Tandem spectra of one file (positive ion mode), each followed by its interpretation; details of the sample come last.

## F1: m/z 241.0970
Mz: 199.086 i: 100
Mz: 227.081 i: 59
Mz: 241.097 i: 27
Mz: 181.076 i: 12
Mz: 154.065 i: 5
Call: Ion C14H13N2O2+, likely [M+H]+ of C14H12N2O2; structure open. Estimated probability 1.00. Retention 1.7 min.
Annotated peaks: 241.097 C14H13N2O2+ (precursor) | 227.081 C13H11N2O2+ (loss of CH2) | 199.086 C12H11N2O+ (loss of C2H2O) | 181.076 C12H9N2+ (loss of C2H4O2) | 154.065 C11H8N+ (loss of C3H5NO2)
Candidates for C14H12N2O2 [M+H]+, with the chance of each: COC(=O)c1cc2c([nH]c3ccccc32)c(C)n1 (10%) | not listed (90%)

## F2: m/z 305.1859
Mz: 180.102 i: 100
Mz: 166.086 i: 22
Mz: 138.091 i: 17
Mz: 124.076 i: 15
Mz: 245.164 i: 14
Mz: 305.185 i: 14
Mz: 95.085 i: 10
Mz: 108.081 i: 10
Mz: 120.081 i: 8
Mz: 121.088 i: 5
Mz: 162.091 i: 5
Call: Ion formula C17H25N2O3+; adduct and structure open. Estimated probability 0.98. Retention 1.7 min.
Annotated peaks: 305.185 C17H25N2O3+ (precursor) | 245.164 C15H21N2O+ (loss of C2H4O2) | 180.102 C10H14NO2+ | 166.086 C9H12NO2+ | 162.091 C10H12NO+ | 138.091 C8H12NO+ | 124.076 C7H10NO+ | 120.081 C8H10N+ | 108.081 C7H10N+ | 95.085 C7H11+

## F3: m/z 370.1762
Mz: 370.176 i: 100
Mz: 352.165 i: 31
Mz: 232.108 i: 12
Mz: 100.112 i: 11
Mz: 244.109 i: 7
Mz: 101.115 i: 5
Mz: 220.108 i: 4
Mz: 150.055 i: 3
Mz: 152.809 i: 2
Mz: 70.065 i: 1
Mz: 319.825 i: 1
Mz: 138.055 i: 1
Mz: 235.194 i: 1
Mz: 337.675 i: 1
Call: Ion C20H24N3O4+, likely [M+H]+ of C20H23N3O4; structure open. Estimated probability 0.85. Retention 1.7 min.
Annotated peaks: 370.176 C20H24N3O4+ (precursor) | 352.165 C20H22N3O3+ (loss of H2O) | 232.108 C12H14N3O2+ | 220.108 C11H14N3O2+ | 150.055 C8H8NO2+ | 138.055 C7H8NO2+ | 100.112 C6H14N+ | 70.065 C4H8N+

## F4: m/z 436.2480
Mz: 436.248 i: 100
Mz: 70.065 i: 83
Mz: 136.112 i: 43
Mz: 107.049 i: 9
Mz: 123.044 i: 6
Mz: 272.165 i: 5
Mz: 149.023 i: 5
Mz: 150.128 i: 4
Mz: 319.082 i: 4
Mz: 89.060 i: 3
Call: Ion formula probably C27H34NO4+. Estimated probability 0.55. Retention 1.8 min.
Annotated peaks: 436.248 C27H34NO4+ (precursor) | 272.165 C17H22NO2+ | 150.128 C10H16N+ | 149.023 C8H5O3+ | 136.112 C9H14N+ | 123.044 C7H7O2+ | 107.049 C7H7O+ | 70.065 C4H8N+

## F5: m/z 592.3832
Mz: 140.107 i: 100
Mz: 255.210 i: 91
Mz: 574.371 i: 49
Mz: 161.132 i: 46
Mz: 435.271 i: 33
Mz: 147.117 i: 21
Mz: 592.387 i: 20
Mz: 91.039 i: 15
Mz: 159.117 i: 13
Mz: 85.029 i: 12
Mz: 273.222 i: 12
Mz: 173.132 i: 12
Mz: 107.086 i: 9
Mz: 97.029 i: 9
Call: Ion C33H54NO8+, likely [M+H]+ of C33H53NO8; structure open. Estimated probability 0.92. Retention 1.8 min.
Annotated peaks: 592.387 C33H54NO8+ (precursor) | 273.222 C19H29O+ | 255.210 C19H27+ | 173.132 C13H17+ | 161.132 C12H17+ | 159.117 C12H15+ | 147.117 C11H15+ | 140.107 C8H14NO+ | 107.086 C8H11+ | 97.029 C5H5O2+ | 91.039 C3H7O3+ | 85.029 C4H5O2+
Candidates for C33H53NO8 [M+H]+, with the chance of each: CC1CNC2(OC3CC4C5CCC6CC(OC7OC(CO)C(O)C(O)C7O)CCC6(C)C5CCC4(C)C3C2C)C(=O)C1 (in silico) (15%) | not listed (85%)

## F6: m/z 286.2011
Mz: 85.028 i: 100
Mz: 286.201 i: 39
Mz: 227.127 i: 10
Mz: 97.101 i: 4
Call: Ion formula C15H28NO4+; adduct and structure open. Class: Fatty Acyls. Estimated probability 1.00. Retention 1.8 min.
Annotated peaks: 286.201 C15H28NO4+ (precursor) | 227.127 C12H19O4+ (loss of C3H9N) | 97.101 C7H13+ | 85.028 C4H5O2+

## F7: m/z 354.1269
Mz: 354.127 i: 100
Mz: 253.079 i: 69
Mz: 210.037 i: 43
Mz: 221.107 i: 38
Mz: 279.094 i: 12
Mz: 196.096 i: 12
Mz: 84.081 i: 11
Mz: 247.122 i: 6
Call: Ion C19H20N3O2S+, likely [M+H]+ of C19H19N3O2S; structure open. Estimated probability 0.98. Retention 1.9 min.
Annotated peaks: 354.127 C19H20N3O2S+ (precursor) | 279.094 C17H15N2S+ (loss of C2H5NO2) | 253.079 C15H13N2S+ | 247.122 C17H15N2+ | 221.107 C15H13N2+ | 210.037 C13H8NS+ | 84.081 C5H10N+
Candidates for C19H19N3O2S [M+H]+, with the chance of each: O=C(O)CN1CCN(C2=Nc3ccccc3Sc3ccccc32)CC1 (in silico) (20%) | not listed (80%)

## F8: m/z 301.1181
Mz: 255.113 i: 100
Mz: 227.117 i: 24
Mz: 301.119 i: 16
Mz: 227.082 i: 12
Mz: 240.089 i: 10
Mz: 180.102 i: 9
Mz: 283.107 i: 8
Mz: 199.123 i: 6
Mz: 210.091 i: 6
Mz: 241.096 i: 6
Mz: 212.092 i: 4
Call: Ion formula C16H17N2O4+; adduct and structure open. Estimated probability 1.00. Retention 1.9 min.
Annotated peaks: 301.119 C16H17N2O4+ (precursor) | 283.107 C16H15N2O3+ (loss of H2O) | 255.113 C15H15N2O2+ (loss of CH2O2) | 241.096 C14H13N2O2+ (loss of C2H4O2) | 227.117 C14H15N2O+ (loss of C2H2O3) | 227.082 C13H11N2O2+ (loss of C3H6O2) | 212.092 C10H14NO4+ (loss of C6H3N) | 210.091 C14H12NO+ (loss of C2H5NO3) | 199.123 C13H15N2+ | 180.102 C10H14NO2+

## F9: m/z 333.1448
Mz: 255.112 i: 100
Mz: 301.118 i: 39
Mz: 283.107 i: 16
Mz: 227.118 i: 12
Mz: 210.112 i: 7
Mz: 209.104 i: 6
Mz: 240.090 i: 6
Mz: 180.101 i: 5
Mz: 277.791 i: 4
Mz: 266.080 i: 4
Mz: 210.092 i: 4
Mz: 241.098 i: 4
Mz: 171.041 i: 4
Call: Ion C17H21N2O5+, likely [M+H]+ of C17H20N2O5; structure open. Estimated probability 0.93. Retention 1.9 min.
Annotated peaks: 301.118 C16H17N2O4+ (loss of CH4O) | 283.107 C16H15N2O3+ (loss of CH6O2) | 255.112 C15H15N2O2+ (loss of C2H6O3) | 227.118 C14H15N2O+ | 210.112 C11H16NO3+ | 210.092 C14H12NO+ | 180.101 C10H14NO2+

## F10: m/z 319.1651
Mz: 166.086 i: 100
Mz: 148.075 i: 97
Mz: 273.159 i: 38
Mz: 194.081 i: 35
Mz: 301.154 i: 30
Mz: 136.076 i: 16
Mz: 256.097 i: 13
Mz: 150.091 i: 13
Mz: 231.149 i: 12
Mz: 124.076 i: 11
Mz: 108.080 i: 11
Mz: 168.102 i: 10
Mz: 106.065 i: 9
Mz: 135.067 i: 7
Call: Ion C17H23N2O4+, likely [M+H]+ of C17H22N2O4; structure open. Estimated probability 0.92. Retention 1.9 min.
Annotated peaks: 301.154 C17H21N2O3+ (loss of H2O) | 273.159 C16H21N2O2+ (loss of CH2O2) | 256.097 C15H14NO3+ (loss of C2H9NO) | 231.149 C14H19N2O+ (loss of C3H4O3) | 194.081 C10H12NO3+ | 168.102 C9H14NO2+ | 166.086 C9H12NO2+ | 150.091 C9H12NO+ | 148.075 C9H10NO+ | 136.076 C8H10NO+ | 124.076 C7H10NO+ | 108.080 C7H10N+ | 106.065 C7H8N+

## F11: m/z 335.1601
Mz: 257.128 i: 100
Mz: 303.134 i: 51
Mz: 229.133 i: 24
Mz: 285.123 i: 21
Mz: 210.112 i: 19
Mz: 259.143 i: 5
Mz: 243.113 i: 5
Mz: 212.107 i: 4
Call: Ion C17H23N2O5+, likely [M+H]+ of C17H22N2O5; structure open. Estimated probability 0.96. Retention 1.9 min.
Annotated peaks: 303.134 C16H19N2O4+ (loss of CH4O) | 285.123 C16H17N2O3+ (loss of CH6O2) | 259.143 C15H19N2O2+ (loss of C2H4O3) | 257.128 C15H17N2O2+ (loss of C2H6O3) | 243.113 C14H15N2O2+ (loss of C3H8O3) | 229.133 C14H17N2O+ | 212.107 C14H14NO+ | 210.112 C11H16NO3+

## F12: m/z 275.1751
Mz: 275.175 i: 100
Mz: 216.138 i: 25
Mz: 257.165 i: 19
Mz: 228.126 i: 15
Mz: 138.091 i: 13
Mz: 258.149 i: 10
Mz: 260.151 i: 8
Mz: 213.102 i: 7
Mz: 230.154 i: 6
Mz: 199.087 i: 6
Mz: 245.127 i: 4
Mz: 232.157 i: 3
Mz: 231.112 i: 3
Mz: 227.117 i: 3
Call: Ion formula C16H23N2O2+; adduct and structure open. Estimated probability 0.99. Retention 1.9 min.
Annotated peaks: 275.175 C16H23N2O2+ (precursor) | 260.151 C15H20N2O2+• | 258.149 C16H20NO2+ (loss of NH3) | 257.165 C16H21N2O+ (loss of H2O) | 245.127 C14H17N2O2+ (loss of C2H6) | 232.157 C14H20N2O+• | 231.112 C13H15N2O2+ (loss of C3H8) | 230.154 C15H20NO+ (loss of CH3NO) | 228.126 C14H16N2O+• | 227.117 C14H15N2O+ (loss of C2H8O) | 216.138 C14H18NO+ (loss of C2H5NO) | 213.102 C13H13N2O+ (loss of C3H10O) | 138.091 C8H12NO+

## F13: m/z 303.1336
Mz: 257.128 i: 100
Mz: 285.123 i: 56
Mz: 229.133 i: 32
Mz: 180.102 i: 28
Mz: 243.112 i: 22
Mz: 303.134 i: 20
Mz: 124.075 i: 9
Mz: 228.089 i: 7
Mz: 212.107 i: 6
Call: Ion formula C16H19N2O4+; adduct and structure open. Estimated probability 0.99. Retention 2.0 min.
Annotated peaks: 303.134 C16H19N2O4+ (precursor) | 285.123 C16H17N2O3+ (loss of H2O) | 257.128 C15H17N2O2+ (loss of CH2O2) | 243.112 C14H15N2O2+ (loss of C2H4O2) | 229.133 C14H17N2O+ (loss of C2H2O3) | 212.107 C14H14NO+ (loss of C2H5NO3) | 180.102 C10H14NO2+ | 124.075 C7H10NO+

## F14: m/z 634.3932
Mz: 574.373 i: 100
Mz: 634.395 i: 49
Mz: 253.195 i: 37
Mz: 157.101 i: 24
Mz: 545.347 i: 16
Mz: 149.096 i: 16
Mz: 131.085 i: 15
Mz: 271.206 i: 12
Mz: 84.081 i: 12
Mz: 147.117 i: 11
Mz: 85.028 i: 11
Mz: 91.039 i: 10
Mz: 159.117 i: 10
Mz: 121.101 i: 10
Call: Ion C35H56NO9+, likely [M+H]+ of C35H55NO9; structure open. Estimated probability 0.96. Retention 2.0 min.
Annotated peaks: 634.395 C35H56NO9+ (precursor) | 574.373 C33H52NO7+ (loss of C2H4O2) | 545.347 C32H49O7+ (loss of C3H7NO2) | 271.206 C19H27O+ | 253.195 C19H25+ | 159.117 C12H15+ | 157.101 C12H13+ | 149.096 C10H13O+ | 147.117 C11H15+ | 131.085 C10H11+ | 91.039 C3H7O3+ | 85.028 C4H5O2+ | 84.081 C5H10N+
Candidates for C35H55NO9 [M+H]+, with the chance of each: CC(=O)OC1CC(C)CNC12OC1CC3C4CC=C5CC(OC6OC(CO)C(O)C(O)C6O)CCC5(C)C4CCC3(C)C1C2C (in silico) (15%) | CC(=O)OC1CC2C(CC=C3CC(OC4OC(CO)C(O)C(O)C4O)CCC32C)C2CCC(C(C)(O)C3=NCC(C)CC3)C12C (4%) | not listed (81%)

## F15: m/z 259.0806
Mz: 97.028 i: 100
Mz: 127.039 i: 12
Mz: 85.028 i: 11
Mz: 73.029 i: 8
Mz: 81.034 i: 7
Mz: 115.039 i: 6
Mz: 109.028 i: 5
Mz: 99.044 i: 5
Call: Ion formula C11H15O7+; adduct and structure open. Estimated probability 1.00. Retention 2.0 min.
Annotated peaks: 127.039 C6H7O3+ | 115.039 C5H7O3+ | 109.028 C6H5O2+ | 99.044 C5H7O2+ | 97.028 C5H5O2+ | 85.028 C4H5O2+ | 81.034 C5H5O+ | 73.029 C3H5O2+

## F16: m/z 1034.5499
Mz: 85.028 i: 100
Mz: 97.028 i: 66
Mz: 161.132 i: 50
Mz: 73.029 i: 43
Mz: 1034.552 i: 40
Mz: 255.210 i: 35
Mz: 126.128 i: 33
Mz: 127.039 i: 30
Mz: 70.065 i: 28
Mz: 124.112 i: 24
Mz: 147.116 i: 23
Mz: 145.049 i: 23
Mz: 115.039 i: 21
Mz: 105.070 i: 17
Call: Tomatine, C50H83NO21, [M+H]+, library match (level 2). SMILES CC1CCC2(NC1)OC1CC3C4CCC5CC(OC6OC(CO)C(OC7OC(CO)C(O)C(OC8OCC(O)C(O)C8O)C7OC7OC(CO)C(O)C(O)C7O)C(O)C6O)CCC5(C)C4CCC3(C)C1C2C A positional isomer or stereoisomer could give the same spectrum. Retention 2.0 min.
Annotated peaks: 1034.552 C50H84NO21+ (precursor) | 255.210 C19H27+ | 161.132 C12H17+ | 147.116 C11H15+ | 145.049 C6H9O4+ | 127.039 C6H7O3+ | 126.128 C8H16N+ | 124.112 C8H14N+ | 115.039 C5H7O3+ | 105.070 C8H9+ | 97.028 C5H5O2+ | 85.028 C4H5O2+ | 73.029 C3H5O2+ | 70.065 C4H8N+

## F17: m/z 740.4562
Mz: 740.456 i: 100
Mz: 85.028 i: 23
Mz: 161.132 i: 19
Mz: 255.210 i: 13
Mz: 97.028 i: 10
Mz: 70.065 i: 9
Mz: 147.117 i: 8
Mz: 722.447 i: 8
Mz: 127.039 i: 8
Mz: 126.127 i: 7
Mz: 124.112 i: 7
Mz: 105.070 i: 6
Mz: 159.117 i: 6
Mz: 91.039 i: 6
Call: Ion C39H66NO12+, likely [M+H]+ of C39H65NO12; structure open. Class: Steroids and steroid derivatives. Estimated probability 0.99. Retention 2.1 min.
Annotated peaks: 740.456 C39H66NO12+ (precursor) | 722.447 C39H64NO11+ (loss of H2O) | 255.210 C19H27+ | 161.132 C12H17+ | 159.117 C12H15+ | 147.117 C11H15+ | 127.039 C6H7O3+ | 126.127 C8H16N+ | 124.112 C8H14N+ | 105.070 C8H9+ | 97.028 C5H5O2+ | 91.039 C3H7O3+ | 85.028 C4H5O2+ | 70.065 C4H8N+
Candidates for C39H65NO12 [M+H]+, with the chance of each: gamma-Tomatine, CC1CCC2(NC1)OC1CC3C4CCC5CC(OC6OC(CO)C(OC7OC(CO)C(O)C(O)C7O)C(O)C6O)CCC5(C)C4CCC3(C)C1C2C (30%) | CC1CCC2(NC1)OC1CC3C4CCC5CC(OC6OC(CO)C(O)C(O)C6OC6OC(CO)C(O)C(O)C6O)CCC5(C)C4CCC3(C)C1C2C (in silico) (3%) | not listed (67%)

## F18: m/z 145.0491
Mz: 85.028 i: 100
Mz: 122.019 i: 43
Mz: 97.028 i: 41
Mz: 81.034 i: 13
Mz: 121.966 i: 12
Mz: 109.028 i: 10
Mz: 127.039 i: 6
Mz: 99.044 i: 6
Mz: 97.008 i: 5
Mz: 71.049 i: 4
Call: Ion formula C6H9O4+; adduct and structure open. May be an in-source fragment. Estimated probability 1.00. Retention 2.1 min.
Annotated peaks: 127.039 C6H7O3+ (loss of H2O) | 109.028 C6H5O2+ (loss of 2 H2O) | 99.044 C5H7O2+ (loss of CH2O2) | 97.028 C5H5O2+ (loss of CH4O2) | 85.028 C4H5O2+ (loss of C2H4O2) | 81.034 C5H5O+ (loss of CH2O2 + H2O) | 71.049 C4H7O+ (loss of C2H2O3)

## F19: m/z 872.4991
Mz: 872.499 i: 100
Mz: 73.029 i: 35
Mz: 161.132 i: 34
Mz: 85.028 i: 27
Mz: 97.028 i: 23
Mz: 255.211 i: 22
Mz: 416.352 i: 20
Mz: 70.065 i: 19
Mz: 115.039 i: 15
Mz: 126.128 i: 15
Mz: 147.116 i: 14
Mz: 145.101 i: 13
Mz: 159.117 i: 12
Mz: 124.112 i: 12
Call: Ion C44H74NO16+, likely [M+H]+ of C44H73NO16; structure open. Estimated probability 0.99. Retention 2.1 min.
Annotated peaks: 872.499 C44H74NO16+ (precursor) | 416.352 C27H46NO2+ | 255.211 C19H27+ | 161.132 C12H17+ | 159.117 C12H15+ | 147.116 C11H15+ | 145.101 C11H13+ | 126.128 C8H16N+ | 124.112 C8H14N+ | 115.039 C5H7O3+ | 97.028 C5H5O2+ | 85.028 C4H5O2+ | 73.029 C3H5O2+ | 70.065 C4H8N+
Candidates for C44H73NO16 [M+H]+, with the chance of each: CC1CCC2(NC1)OC1CC3C4CCC5CC(OC6OC(CO)C(OC7OC(CO)C(O)C(OC8OCC(O)C(O)C8O)C7O)C(O)C6O)CCC5(C)C4CCC3(C)C1C2C (9%) | CC1CCC2(NC1)OC1CC3C4CCC5CC(OC6OC(CO)C(OC7OC(CO)C(O)C(O)C7OC7OCC(O)C(O)C7O)C(O)C6O)CCC5(C)C4CCC3(C)C1C2C (5%) | CC1CCC2(NC1)OC1CC3C4CCC5CC(OC6OC(CO)C(O)C(OC7OCC(O)C(O)C7O)C6OC6OC(CO)C(O)C(O)C6O)CCC5(C)C4CCC3(C)C1C2C (in silico) (3%) | not listed (83%)

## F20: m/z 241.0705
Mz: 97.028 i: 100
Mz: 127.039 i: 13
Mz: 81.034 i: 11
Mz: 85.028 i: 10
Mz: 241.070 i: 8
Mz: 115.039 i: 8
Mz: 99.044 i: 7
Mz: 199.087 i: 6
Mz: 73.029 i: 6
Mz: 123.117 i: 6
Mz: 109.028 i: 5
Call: Ion formula C11H13O6+; adduct and structure open. Estimated probability 0.99. Retention 2.1 min.
Annotated peaks: 241.070 C11H13O6+ (precursor) | 127.039 C6H7O3+ | 115.039 C5H7O3+ | 109.028 C6H5O2+ | 99.044 C5H7O2+ | 97.028 C5H5O2+ | 85.028 C4H5O2+ | 81.034 C5H5O+ | 73.029 C3H5O2+

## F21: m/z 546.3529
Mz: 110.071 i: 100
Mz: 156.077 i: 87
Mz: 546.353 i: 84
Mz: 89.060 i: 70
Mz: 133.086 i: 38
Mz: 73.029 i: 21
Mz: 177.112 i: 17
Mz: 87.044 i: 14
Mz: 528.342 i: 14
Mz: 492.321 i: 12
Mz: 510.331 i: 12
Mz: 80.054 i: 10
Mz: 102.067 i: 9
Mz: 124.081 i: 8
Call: C30H47N3O6, [M+H]+: His-CA or an isomer (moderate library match). CC(CCC(=O)NC(Cc1c[nH]cn1)C(=O)O)C1CCC2C3C(O)CC4CC(O)CCC4(C)C3CC(O)C12C Ambiguous: His-bMCA (CC(CCC(=O)NC(Cc1c[nH]cn1)C(=O)O)C1CCC2C3C(O)C(O)C4CC(O)CCC4(C)C3CCC12C) fits too. Retention 2.4 min.
Annotated peaks: 546.353 C30H48N3O6+ (precursor) | 528.342 C30H46N3O5+ (loss of H2O) | 510.331 C30H44N3O4+ (loss of 2 H2O) | 492.321 C30H42N3O3+ (loss of 3 H2O) | 156.077 C6H10N3O2+ | 110.071 C5H8N3+

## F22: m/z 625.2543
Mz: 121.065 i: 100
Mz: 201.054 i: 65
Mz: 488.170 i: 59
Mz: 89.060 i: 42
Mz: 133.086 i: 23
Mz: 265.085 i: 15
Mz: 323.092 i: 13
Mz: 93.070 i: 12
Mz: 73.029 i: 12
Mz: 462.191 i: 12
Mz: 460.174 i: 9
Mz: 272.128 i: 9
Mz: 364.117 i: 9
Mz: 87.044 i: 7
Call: Ion C36H37N2O8+, likely [M+H]+ of C36H36N2O8; structure open. Estimated probability 0.94. Retention 2.5 min.
Annotated peaks: 488.170 C28H26NO7+ | 462.191 C27H28NO6+ | 460.174 C27H26NO6+ | 364.117 C21H18NO5+ | 323.092 C19H15O5+ | 272.128 C16H18NO3+ | 201.054 C12H9O3+ | 121.065 C8H9O+ | 93.070 C7H9+ | 87.044 C4H7O2+ | 73.029 C3H5O2+
Candidates for C36H36N2O8 [M+H]+, with the chance of each: Cannabisin D, COc1cc(C2c3cc(O)c(OC)cc3C=C(C(=O)NCCc3ccc(O)cc3)C2C(=O)NCCc2ccc(O)cc2)ccc1O (10%) | Grossamide or its isomer, COc1cc(C2Oc3c(OC)cc(C=CC(=O)NCCc4ccc(O)cc4)cc3C2C(=O)NCCc2ccc(O)cc2)ccc1O (9%) | Heliotropamide, COc1cc(C=C2C(=O)N(CCc3ccc(O)cc3)C(c3ccc(O)c(OC)c3)C2C(=O)NCCc2ccc(O)cc2)ccc1O (5%) | COc1cc(C=C(C(=O)NCCc2ccc(O)cc2)C(=Cc2ccc(O)c(OC)c2)C(=O)NCCc2ccc(O)cc2)ccc1O (5%) | COc1cc(C2c3cc(O)c(OC)cc3C(=CC(=O)NCCc3ccc(O)cc3)C2C(=O)NCCc2ccc(O)cc2)ccc1O (5%) | not listed (66%)

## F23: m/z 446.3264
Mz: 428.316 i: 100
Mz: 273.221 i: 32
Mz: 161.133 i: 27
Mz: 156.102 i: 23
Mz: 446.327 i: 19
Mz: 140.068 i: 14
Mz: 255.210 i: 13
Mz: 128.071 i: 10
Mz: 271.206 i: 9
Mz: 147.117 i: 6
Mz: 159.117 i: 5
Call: Ion formula C27H44NO4+; adduct and structure open. Estimated probability 1.00. Retention 2.5 min.
Annotated peaks: 446.327 C27H44NO4+ (precursor) | 428.316 C27H42NO3+ (loss of H2O) | 273.221 C19H29O+ | 271.206 C19H27O+ | 255.210 C19H27+ | 161.133 C12H17+ | 159.117 C12H15+ | 156.102 C8H14NO2+ | 147.117 C11H15+ | 128.071 C6H10NO2+

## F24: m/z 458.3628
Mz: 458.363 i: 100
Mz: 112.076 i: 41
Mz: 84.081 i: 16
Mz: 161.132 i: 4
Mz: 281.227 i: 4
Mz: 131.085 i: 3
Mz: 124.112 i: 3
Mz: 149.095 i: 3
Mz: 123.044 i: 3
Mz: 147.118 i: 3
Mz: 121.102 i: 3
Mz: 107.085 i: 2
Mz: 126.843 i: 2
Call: Ion formula C29H48NO3+; adduct and structure open. Estimated probability 0.99. Retention 2.5 min.
Annotated peaks: 458.363 C29H48NO3+ (precursor) | 281.227 C21H29+ | 161.132 C12H17+ | 149.095 C10H13O+ | 131.085 C10H11+ | 124.112 C8H14N+ | 123.044 C7H7O2+ | 112.076 C6H10NO+ | 107.085 C8H11+ | 84.081 C5H10N+

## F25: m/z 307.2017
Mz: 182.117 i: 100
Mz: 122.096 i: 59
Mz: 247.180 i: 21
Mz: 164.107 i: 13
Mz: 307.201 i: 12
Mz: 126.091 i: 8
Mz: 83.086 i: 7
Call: Ion formula probably C17H27N2O3+. Estimated probability 0.51. Retention 2.5 min.
Annotated peaks: 307.201 C17H27N2O3+ (precursor) | 247.180 C15H23N2O+ (loss of C2H4O2) | 182.117 C10H16NO2+ | 164.107 C10H14NO+ | 126.091 C7H12NO+ | 122.096 C8H12N+ | 83.086 C6H11+

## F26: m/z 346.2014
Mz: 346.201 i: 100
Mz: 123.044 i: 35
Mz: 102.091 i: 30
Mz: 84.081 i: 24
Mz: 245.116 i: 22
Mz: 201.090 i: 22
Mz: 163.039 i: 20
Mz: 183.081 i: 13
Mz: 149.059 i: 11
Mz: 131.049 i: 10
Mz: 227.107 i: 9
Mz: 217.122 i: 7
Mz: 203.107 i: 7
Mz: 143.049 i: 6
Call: Ion formula C20H28NO4+; adduct and structure open. Estimated probability 0.97. Retention 2.6 min.
Annotated peaks: 346.201 C20H28NO4+ (precursor) | 227.107 C15H15O2+ | 217.122 C14H17O2+ | 203.107 C13H15O2+ | 201.090 C13H13O2+ | 183.081 C13H11O+ | 163.039 C9H7O3+ | 149.059 C9H9O2+ | 143.049 C10H7O+ | 131.049 C9H7O+ | 123.044 C7H7O2+ | 102.091 C5H12NO+ | 84.081 C5H10N+

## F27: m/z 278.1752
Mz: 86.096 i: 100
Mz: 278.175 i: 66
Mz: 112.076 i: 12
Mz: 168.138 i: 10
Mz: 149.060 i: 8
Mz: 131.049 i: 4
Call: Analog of Tetrahydropiperine (O=C(CCCCc1ccc2c(c1)OCO2)N1CCCCC1); mass difference -12.0000, -C. Ion C16H24NO3+, neutral C16H23NO3. Treat the relationship as a lead only. Retention 2.6 min.
Annotated peaks: 278.175 C16H24NO3+ (precursor) | 168.138 C10H18NO+ | 149.060 C9H9O2+ | 131.049 C9H7O+ | 112.076 C6H10NO+ | 86.096 C5H12N+

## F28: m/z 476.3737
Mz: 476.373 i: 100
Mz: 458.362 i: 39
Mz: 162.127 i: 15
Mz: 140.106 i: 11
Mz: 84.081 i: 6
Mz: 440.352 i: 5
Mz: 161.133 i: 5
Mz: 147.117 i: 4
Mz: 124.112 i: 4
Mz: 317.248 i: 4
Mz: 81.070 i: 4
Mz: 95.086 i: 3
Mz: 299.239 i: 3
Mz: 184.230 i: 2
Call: Ion formula C29H50NO4+; adduct and structure open. Estimated probability 0.98. Retention 2.6 min.
Annotated peaks: 476.373 C29H50NO4+ (precursor) | 458.362 C29H48NO3+ (loss of H2O) | 440.352 C29H46NO2+ (loss of 2 H2O) | 317.248 C21H33O2+ | 162.127 C11H16N+ | 161.133 C12H17+ | 147.117 C11H15+ | 140.106 C8H14NO+ | 124.112 C8H14N+ | 95.086 C7H11+ | 84.081 C5H10N+ | 81.070 C6H9+

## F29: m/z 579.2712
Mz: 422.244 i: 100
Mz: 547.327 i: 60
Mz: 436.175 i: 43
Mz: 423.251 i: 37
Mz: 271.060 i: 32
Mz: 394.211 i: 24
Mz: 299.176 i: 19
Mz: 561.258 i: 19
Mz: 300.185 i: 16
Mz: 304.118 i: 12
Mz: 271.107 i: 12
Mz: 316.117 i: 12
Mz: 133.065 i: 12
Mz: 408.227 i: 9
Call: Unassigned. Retention 2.6 min.

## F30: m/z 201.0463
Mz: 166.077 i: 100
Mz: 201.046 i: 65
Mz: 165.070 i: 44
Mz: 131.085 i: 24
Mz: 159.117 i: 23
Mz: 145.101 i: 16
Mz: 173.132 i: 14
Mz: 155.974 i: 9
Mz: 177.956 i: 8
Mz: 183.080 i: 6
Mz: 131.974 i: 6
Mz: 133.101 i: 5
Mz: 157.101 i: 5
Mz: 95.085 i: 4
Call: Ion formula C13H10Cl+; adduct and structure open. Class: Benzene and substituted derivatives. Estimated probability 0.97. Retention 2.7 min.
Annotated peaks: 201.046 C13H10Cl+ (precursor) | 166.077 C13H10+• | 165.070 C13H9+ (loss of HCl)

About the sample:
Listed for the study as a whole: Homo sapiens, Solanum lycopersicum
MS platform: Q Exactive
Sample metadata: group: mixture percent fecal 1_fecal 2_tomato_serum: 40_20_20_20; material: mixture of extracts; method: C18-RTshift chromatography, positive mode, Q Exactive; extract: 70/30 methanol/water, SPE
Study: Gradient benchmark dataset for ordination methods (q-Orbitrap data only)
